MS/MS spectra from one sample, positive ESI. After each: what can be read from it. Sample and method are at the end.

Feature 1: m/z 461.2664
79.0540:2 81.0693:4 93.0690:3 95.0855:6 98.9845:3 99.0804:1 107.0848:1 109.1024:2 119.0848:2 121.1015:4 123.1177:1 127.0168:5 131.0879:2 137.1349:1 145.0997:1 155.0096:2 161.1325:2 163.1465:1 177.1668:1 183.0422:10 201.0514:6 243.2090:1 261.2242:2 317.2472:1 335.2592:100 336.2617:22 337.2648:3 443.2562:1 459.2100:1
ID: Likely formula C23H41O7P ([M+H]+, ion C23H42O7P+). Class: Glycerophospholipids. Confidence 0.99. Eluted at 7.6 min.
Candidates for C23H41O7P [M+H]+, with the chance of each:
- CCC=CCC=CCC=CCCCCCCCC(=O)OCC(O)COP(=O)(O)OCC 0.44
- CCC=CCC=CCC=CCCCCCCCC(=O)OC(CO)COP(=O)(O)OCC (in silico) 0.04
- not listed 0.52
Assigned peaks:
- 335.2592 = C21H35O3+ loss of C2H7O4P
- 183.0422 = C5H12O5P+
- 95.0855 = C7H11+

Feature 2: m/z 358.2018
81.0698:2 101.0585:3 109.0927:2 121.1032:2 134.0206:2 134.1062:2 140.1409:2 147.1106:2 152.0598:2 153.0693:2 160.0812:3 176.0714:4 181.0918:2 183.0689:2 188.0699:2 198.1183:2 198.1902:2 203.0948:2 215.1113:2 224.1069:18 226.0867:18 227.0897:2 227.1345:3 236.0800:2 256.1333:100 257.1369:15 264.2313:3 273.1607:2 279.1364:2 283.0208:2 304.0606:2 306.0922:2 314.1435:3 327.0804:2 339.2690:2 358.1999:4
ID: Composition C21H28NO4+; not identified further. Class: Quinolines and derivatives. This ion alone may not settle the call. Confidence 0.92. Eluted at 7.4 min.
Assigned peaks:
- 358.1999 = precursor
- 256.1333 = C16H18NO2+ loss of C5H10O2
- 226.0867 = C14H12NO2+ loss of C7H16O2
- 224.1069 = C15H14NO+ loss of C6H14O3

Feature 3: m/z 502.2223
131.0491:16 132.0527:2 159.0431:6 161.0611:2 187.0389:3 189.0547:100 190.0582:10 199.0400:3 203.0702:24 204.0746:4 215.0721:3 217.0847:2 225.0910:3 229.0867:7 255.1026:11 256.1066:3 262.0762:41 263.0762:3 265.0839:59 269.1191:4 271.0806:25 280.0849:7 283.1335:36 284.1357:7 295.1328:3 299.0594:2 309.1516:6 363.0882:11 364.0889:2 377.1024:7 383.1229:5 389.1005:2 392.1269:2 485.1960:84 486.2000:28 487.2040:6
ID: Likely formula C30H28O6 ([M+NH4]+, ion C30H32NO6+). Class: Coumarins and derivatives. Confidence 0.99. Eluted at 7.7 min.
Assigned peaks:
- 485.1960 = C30H29O6+ loss of NH3
- 377.1024 = C22H17O6+ loss of C8H15N
- 283.1335 = C18H19O3+
- 255.1026 = C16H15O3+
- 229.0867 = C14H13O3+
- 203.0702 = C12H11O3+
- 189.0547 = C11H9O3+
- 131.0491 = C9H7O+

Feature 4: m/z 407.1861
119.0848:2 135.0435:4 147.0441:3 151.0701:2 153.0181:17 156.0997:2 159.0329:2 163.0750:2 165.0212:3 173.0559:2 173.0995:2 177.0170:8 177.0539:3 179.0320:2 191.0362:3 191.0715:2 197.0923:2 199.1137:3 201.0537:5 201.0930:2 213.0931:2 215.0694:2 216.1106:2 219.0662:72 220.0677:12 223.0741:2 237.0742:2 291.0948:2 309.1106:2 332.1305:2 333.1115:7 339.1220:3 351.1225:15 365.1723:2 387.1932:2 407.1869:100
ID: Likely formula C25H26O5 ([M+H]+, ion C25H27O5+). Confidence 0.93. Eluted at 8.5 min.
Candidates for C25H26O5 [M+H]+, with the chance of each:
- CC(C)=CCc1cccc(C2CC(=O)c3c(O)cc4c(c3O2)C=CC(C)(C)O4)c1O 0.08
- CC(C)=CCc1cc(C2CC(=O)c3c(O)cc4c(c3O2)C=CC(C)(C)O4)ccc1O 0.05
- not listed 0.87
Assigned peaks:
- 407.1869 = precursor
- 351.1225 = C21H19O5+ loss of C4H8
- 339.1220 = C20H19O5+ loss of C5H8
- 333.1115 = C21H17O4+ loss of C4H10O
- 219.0662 = C12H11O4+ loss of C13H16O
- 177.0539 = C10H9O3+
- 153.0181 = C7H5O4+
- 135.0435 = C8H7O2+

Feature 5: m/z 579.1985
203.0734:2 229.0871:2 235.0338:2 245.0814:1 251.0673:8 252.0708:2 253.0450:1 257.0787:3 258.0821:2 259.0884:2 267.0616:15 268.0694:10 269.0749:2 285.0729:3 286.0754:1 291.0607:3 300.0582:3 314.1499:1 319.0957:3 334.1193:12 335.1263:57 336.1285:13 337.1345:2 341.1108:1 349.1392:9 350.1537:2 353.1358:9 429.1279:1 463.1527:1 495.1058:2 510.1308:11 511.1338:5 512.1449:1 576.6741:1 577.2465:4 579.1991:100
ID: Likely formula C33H32O8 ([M+Na]+, ion C33H32NaO8+). Confidence 0.96. Eluted at 8.0 min.
Candidates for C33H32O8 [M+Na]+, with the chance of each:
- C=CC(C)(C)c1c2c(c(OC3c4c(ccc5ccc(=O)oc45)OC(C)(C)C3O)c3ccc(=O)oc13)C=CC(C)(C)O2 0.09
- C=CC(C)(C)c1c2c(cc3ccc(=O)oc13)C(OC1c3c(ccc4ccc(=O)oc34)OC(C)(C)C1O)=CC(C)(C)O2 0.03
- not listed 0.88
Assigned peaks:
- 579.1991 = precursor
- 510.1308 = C28H23NaO8+•
- 495.1058 = C27H20NaO8+ loss of C6H12
- 353.1358 = C19H22NaO5+
- 335.1263 = C19H20NaO4+
- 334.1193 = C21H18O4+•
- 319.0957 = C20H15O4+
- 285.0729 = C14H14NaO5+
- 257.0787 = C13H14NaO4+
- 251.0673 = C14H12NaO3+

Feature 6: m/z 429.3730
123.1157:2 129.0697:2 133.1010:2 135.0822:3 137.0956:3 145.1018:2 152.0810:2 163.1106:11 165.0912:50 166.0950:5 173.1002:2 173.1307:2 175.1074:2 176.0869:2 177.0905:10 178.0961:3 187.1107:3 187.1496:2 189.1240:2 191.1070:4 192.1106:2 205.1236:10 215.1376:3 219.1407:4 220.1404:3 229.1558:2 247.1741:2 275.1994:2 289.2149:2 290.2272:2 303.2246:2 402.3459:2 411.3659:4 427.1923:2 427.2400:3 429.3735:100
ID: Composition C29H49O2+; not identified further. Confidence 0.99. Eluted at 12.4 min.
Assigned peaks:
- 429.3735 = precursor
- 191.1070 = C12H15O2+
- 177.0905 = C11H13O2+
- 165.0912 = C10H13O2+
- 137.0956 = C9H13O+
- 129.0697 = C10H9+

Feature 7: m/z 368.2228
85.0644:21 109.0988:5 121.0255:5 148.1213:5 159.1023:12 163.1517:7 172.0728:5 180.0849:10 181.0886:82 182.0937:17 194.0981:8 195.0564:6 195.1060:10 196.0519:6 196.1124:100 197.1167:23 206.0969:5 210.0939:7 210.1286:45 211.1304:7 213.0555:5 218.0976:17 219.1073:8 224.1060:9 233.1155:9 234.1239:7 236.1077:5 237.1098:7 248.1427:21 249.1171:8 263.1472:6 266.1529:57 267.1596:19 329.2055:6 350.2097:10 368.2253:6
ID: Composition C23H30NO3+; not identified further. Confidence 0.99. Eluted at 8.4 min.
Assigned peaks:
- 368.2253 = precursor
- 248.1427 = C18H18N+ loss of C5H12O3
- 236.1077 = C16H14NO+ loss of C7H16O2
- 213.0555 = C13H9O3+ loss of C10H21N
- 210.1286 = C15H16N+ loss of C8H14O3
- 206.0969 = C15H12N+ loss of C8H18O3
- 196.1124 = C14H14N+ loss of C9H16O3
- 181.0886 = C13H11N+•
- 159.1023 = C8H15O3+
- 85.0644 = C5H9O+

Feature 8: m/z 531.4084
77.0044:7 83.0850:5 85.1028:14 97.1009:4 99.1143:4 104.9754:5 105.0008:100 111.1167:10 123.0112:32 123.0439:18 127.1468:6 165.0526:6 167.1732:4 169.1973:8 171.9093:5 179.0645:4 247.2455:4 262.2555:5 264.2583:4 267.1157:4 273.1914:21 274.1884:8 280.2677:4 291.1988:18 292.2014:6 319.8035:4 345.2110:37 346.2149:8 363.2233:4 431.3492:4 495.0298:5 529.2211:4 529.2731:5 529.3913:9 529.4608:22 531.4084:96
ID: CCCCCCCCCCCCOC(=O)CCSCCC(=O)OCCCCCCC(O)CCCCC or a close isomer (C30H58O5S, [M+H]+). Class: Carboxylic acids and derivatives. Confidence 0.91. Eluted at 12.6 min.
Candidates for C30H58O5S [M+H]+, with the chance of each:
- Didodecyl 3,3'-sulphinylbispropionate, CCCCCCCCCCCCOC(=O)CC[S+]([O-])CCC(=O)OCCCCCCCCCCCC 0.21
- CCCCCCCCCCCCOC(=O)CCSCCC(=O)OCCCCCCC(O)CCCCC 0.12
- not listed 0.67
Assigned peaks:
- 531.4084 = precursor
- 291.1988 = C15H31O3S+
- 123.0439 = C7H7O2+
- 123.0112 = C3H7O3S+
- 111.1167 = C8H15+
- 105.0008 = C3H5O2S+
- 97.1009 = C7H13+
- 83.0850 = C6H11+

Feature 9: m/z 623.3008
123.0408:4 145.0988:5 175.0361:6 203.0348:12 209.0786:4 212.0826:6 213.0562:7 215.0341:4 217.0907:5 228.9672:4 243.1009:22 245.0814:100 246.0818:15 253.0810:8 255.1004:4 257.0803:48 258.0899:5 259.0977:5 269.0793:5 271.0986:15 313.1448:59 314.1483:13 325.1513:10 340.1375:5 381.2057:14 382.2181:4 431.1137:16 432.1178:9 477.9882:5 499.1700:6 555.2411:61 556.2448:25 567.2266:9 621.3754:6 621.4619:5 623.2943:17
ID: Likely formula C39H42O7 ([M+H]+, ion C39H43O7+). Confidence 0.92. Eluted at 10.9 min.
Assigned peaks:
- 623.2943 = precursor
- 431.1137 = C25H19O7+ loss of C14H24
- 381.2057 = C24H29O4+
- 313.1448 = C19H21O4+
- 259.0977 = C15H15O4+
- 257.0803 = C15H13O4+
- 245.0814 = C14H13O4+
- 243.1009 = C15H15O3+
- 215.0341 = C12H7O4+
- 203.0348 = C11H7O4+

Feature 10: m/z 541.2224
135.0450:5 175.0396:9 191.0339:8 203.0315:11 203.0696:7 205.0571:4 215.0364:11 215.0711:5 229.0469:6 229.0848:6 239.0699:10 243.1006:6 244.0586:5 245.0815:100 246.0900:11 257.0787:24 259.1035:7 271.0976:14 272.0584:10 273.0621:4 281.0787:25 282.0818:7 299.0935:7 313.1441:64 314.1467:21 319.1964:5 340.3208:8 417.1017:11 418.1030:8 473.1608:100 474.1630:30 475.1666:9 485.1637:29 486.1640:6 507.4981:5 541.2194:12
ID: Likely formula C33H32O7 ([M+H]+, ion C33H33O7+). Class: Coumarins and derivatives. Confidence 0.96. Eluted at 8.4 min.
Assigned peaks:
- 541.2194 = precursor
- 473.1608 = C28H25O7+ loss of C5H8
- 313.1441 = C19H21O4+
- 271.0976 = C16H15O4+
- 245.0815 = C14H13O4+
- 239.0699 = C15H11O3+
- 215.0711 = C13H11O3+
- 203.0696 = C12H11O3+
- 191.0339 = C10H7O4+
- 175.0396 = C10H7O3+
- 135.0450 = C8H7O2+

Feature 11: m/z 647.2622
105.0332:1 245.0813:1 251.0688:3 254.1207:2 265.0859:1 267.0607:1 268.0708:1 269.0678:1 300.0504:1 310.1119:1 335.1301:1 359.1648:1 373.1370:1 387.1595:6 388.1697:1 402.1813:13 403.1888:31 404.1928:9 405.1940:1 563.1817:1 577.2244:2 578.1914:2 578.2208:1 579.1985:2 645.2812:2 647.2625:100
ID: Likely formula C38H40O8 ([M+Na]+, ion C38H40NaO8+). Class: Coumarins and derivatives. Confidence 0.97. Eluted at 9.5 min.
Candidates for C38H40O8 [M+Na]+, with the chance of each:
- C=CC(C)(C)c1cc2c(OC3c4c(ccc5ccc(=O)oc45)OC(C)(C)C3O)c3c(c(C(C)(C)C=C)c2oc1=O)OC(C)(C)C=C3 0.30
- not listed 0.70
Assigned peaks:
- 647.2625 = precursor
- 579.1985 = C33H32NaO8+ loss of C5H8
- 577.2244 = C36H33O7+ loss of C2H7NaO
- 403.1888 = C24H28NaO4+
- 402.1813 = C24H27NaO4+•
- 387.1595 = C25H23O4+
- 251.0688 = C14H12NaO3+

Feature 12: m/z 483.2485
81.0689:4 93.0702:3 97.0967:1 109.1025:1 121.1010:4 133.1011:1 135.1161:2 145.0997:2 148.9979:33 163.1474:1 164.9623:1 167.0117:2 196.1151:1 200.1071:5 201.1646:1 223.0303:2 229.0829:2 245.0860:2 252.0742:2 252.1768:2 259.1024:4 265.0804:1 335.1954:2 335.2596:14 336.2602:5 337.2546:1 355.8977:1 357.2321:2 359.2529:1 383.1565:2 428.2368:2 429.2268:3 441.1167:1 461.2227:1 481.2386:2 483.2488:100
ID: Likely formula C23H41O7P ([M+Na]+, ion C23H41NaO7P+). Class: Glycerophospholipids. This ion alone may not settle the call. Confidence 0.91. Eluted at 7.6 min.
Assigned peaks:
- 483.2488 = precursor
- 335.1954 = C14H33NaO5P+ loss of C9H8O2
- 163.1474 = C12H19+
- 148.9979 = C2H7NaO4P+
- 135.1161 = C10H15+
- 133.1011 = C10H13+
- 121.1010 = C9H13+
- 93.0702 = C7H9+

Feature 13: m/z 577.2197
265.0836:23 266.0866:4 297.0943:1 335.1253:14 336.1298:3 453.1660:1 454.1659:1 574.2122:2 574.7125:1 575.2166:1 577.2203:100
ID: Likely formula C34H34O7 ([M+Na]+, ion C34H34NaO7+). Class: Coumarins and derivatives. Confidence 0.99. Eluted at 9.5 min.
Candidates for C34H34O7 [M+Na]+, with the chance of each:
- C=CC(C)(C)c1c2c3c(c4ccc(=O)oc14)OC(C)(C=Cc1c(OC)ccc4ccc(=O)oc14)CC3CC(C)(C)O2 0.12
- C=CC(C)(C)c1c2c3c(c4ccc(=O)oc14)OC(C)(C=Cc1cc4ccc(=O)oc4cc1OC)CC3CC(C)(C)O2 (in silico) 0.07
- not listed 0.81
Assigned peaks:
- 453.1660 = C27H26NaO5+ loss of C7H8O2
- 335.1253 = C19H20NaO4+
- 265.0836 = C15H14NaO3+

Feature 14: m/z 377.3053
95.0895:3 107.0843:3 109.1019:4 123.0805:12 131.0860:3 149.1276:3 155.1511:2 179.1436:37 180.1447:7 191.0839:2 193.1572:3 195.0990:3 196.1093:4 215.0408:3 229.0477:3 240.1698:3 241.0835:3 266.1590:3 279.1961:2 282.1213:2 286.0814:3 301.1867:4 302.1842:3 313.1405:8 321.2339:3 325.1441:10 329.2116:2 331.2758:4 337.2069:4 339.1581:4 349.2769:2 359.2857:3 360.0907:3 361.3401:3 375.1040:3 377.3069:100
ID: Composition C24H41O3+; not identified further. Confidence 0.91. Eluted at 10.1 min.
Assigned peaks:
- 377.3069 = precursor
- 279.1961 = C17H27O3+ loss of C7H14
- 196.1093 = C11H16O3+•
- 179.1436 = C12H19O+ loss of C12H22O2
- 131.0860 = C10H11+
- 123.0805 = C8H11O+
- 109.1019 = C8H13+

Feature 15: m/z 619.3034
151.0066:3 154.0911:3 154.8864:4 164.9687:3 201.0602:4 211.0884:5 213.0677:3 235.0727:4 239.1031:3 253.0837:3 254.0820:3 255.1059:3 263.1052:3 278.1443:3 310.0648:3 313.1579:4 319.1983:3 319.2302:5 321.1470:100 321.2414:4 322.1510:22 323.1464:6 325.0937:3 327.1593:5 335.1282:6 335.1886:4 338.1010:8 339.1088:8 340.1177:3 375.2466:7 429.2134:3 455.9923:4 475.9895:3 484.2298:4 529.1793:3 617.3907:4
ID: Likely formula C19H22O3 ([2M+Na]+, ion C38H44NaO6+). Class: Coumarins and derivatives. This ion alone may not settle the call. Confidence 0.90. Eluted at 8.1 min.
Assigned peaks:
- 335.1282 = C21H19O4+
- 327.1593 = C20H23O4+
- 323.1464 = C15H24NaO6+
- 321.1470 = C19H22NaO3+

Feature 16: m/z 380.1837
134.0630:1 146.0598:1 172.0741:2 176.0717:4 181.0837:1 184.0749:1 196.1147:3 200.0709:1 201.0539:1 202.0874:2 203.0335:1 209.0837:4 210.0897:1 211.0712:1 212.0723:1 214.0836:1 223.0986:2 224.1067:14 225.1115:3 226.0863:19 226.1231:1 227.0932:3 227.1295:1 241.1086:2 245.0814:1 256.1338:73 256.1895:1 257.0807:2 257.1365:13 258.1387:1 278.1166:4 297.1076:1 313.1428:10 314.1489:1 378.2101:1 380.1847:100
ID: Likely formula C21H27NO4 ([M+Na]+, ion C21H27NNaO4+). Class: Quinolines and derivatives. Confidence 0.93. Eluted at 7.4 min.
Assigned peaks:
- 380.1847 = precursor
- 313.1428 = C19H21O4+ loss of C2H6NNa
- 256.1338 = C16H18NO2+ loss of C5H9NaO2
- 226.0863 = C14H12NO2+ loss of C7H15NaO2
- 224.1067 = C15H14NO+ loss of C6H13NaO3
- 176.0717 = C10H10NO2+

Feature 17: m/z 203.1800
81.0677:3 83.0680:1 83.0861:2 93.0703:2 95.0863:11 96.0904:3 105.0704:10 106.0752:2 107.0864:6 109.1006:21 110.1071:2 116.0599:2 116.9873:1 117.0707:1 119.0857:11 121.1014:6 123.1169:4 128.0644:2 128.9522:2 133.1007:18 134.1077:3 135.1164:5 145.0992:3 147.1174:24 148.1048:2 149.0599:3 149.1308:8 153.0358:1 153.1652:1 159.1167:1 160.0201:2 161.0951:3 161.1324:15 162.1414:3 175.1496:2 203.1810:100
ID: Composition C15H23+; not identified further. Confidence 1.00. Eluted at 7.4 min.
Assigned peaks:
- 203.1810 = precursor
- 162.1414 = C12H18+•
- 161.1324 = C12H17+ loss of C3H6
- 159.1167 = C12H15+ loss of C3H8
- 147.1174 = C11H15+ loss of C4H8
- 135.1164 = C10H15+ loss of C5H8
- 133.1007 = C10H13+ loss of C5H10
- 123.1169 = C9H15+ loss of C6H8
- 121.1014 = C9H13+ loss of C6H10
- 119.0857 = C9H11+ loss of C6H12
- 117.0707 = C9H9+ loss of C6H14
- 109.1006 = C8H13+ loss of C7H10
- 107.0864 = C8H11+ loss of C7H12
- 105.0704 = C8H9+ loss of C7H14
- 95.0863 = C7H11+ loss of C8H12
- 93.0703 = C7H9+ loss of C8H14
- 83.0861 = C6H11+ loss of C9H12

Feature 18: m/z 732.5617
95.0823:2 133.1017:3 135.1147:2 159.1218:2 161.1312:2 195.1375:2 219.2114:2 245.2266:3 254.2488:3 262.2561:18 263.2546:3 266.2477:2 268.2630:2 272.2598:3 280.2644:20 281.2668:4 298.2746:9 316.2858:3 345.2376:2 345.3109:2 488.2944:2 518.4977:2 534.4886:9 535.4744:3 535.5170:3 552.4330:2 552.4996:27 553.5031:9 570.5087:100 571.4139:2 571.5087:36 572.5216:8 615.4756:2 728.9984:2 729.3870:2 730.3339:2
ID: Likely formula C40H77NO10 ([M+H]+, ion C40H78NO10+). Class: Sphingolipids. Confidence 0.94. Eluted at 11.1 min.
Assigned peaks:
- 571.5087 = C38H67O3+ loss of C2H11NO7
- 570.5087 = C34H68NO5+ loss of C6H10O5
- 552.4996 = C34H66NO4+ loss of C6H12O6
- 534.4886 = C34H64NO3+ loss of C6H14O7
- 298.2746 = C18H36NO2+
- 280.2644 = C18H34NO+

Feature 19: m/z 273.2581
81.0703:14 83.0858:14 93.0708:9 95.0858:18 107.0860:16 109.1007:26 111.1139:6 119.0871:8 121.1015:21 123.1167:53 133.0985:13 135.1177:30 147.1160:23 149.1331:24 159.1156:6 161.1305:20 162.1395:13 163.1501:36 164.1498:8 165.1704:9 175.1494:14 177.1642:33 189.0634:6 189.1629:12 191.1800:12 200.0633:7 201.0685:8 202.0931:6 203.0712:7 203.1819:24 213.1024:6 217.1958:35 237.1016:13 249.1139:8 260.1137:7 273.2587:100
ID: Composition C20H33+; not identified further. Confidence 0.99. Eluted at 9.7 min.
Candidates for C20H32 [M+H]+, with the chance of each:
- Cembrene, CC1=CCC=C(C)CCC=C(C)CCC(C(C)C)C=C1 0.14
- Sandaracopimaradiene, C=CC1(C)C=C2CCC3C(C)(C)CCCC3(C)C2CC1 0.04
- abieta-8(14),12-diene, CC(C)C1=CCC2C(=C1)CCC1C(C)(C)CCCC21C 0.04
- not listed 0.78
Assigned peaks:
- 273.2587 = precursor
- 217.1958 = C16H25+ loss of C4H8
- 191.1800 = C14H23+ loss of C6H10
- 189.1629 = C14H21+ loss of C6H12
- 177.1642 = C13H21+ loss of C7H12
- 162.1395 = C12H18+•
- 149.1331 = C11H17+ loss of C9H16
- 147.1160 = C11H15+ loss of C9H18
- 135.1177 = C10H15+ loss of C10H18
- 123.1167 = C9H15+ loss of C11H18
- 121.1015 = C9H13+ loss of C11H20
- 109.1007 = C8H13+ loss of C12H20
- 107.0860 = C8H11+ loss of C12H22
- 95.0858 = C7H11+ loss of C13H22
- 93.0708 = C7H9+ loss of C13H24
- 83.0858 = C6H11+ loss of C14H22
- 81.0703 = C6H9+ loss of C14H24

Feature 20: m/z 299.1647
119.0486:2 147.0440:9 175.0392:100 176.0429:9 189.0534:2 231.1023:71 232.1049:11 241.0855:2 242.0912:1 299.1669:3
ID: Likely formula C19H22O3 ([M+H]+, ion C19H23O3+). Class: Coumarins and derivatives. Confidence 0.97. Eluted at 8.1 min.
Candidates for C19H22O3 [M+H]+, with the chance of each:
- 8-(3',3'-dimethylallyl)-7-(3',3'-dimethylallyloxy)coumarin, CC(C)=CCOc1ccc2ccc(=O)oc2c1CC=C(C)C 0.26
- 7-(3-methylbut-2-enoxy)-6-(3-methylbut-2-enyl)chromen-2-one, CC(C)=CCOc1cc2oc(=O)ccc2cc1CC=C(C)C 0.04
- not listed 0.70
Assigned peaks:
- 299.1669 = precursor
- 231.1023 = C14H15O3+ loss of C5H8
- 175.0392 = C10H7O3+ loss of C9H16
- 147.0440 = C9H7O2+ loss of C10H16O

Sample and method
Organism: Citrus sinensis
Acquired on: maXis 4G
Preparation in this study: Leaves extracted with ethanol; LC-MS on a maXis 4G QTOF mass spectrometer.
Method: maXis 4G LC-MS
Material: leaf
Extract: ethanol
Dataset: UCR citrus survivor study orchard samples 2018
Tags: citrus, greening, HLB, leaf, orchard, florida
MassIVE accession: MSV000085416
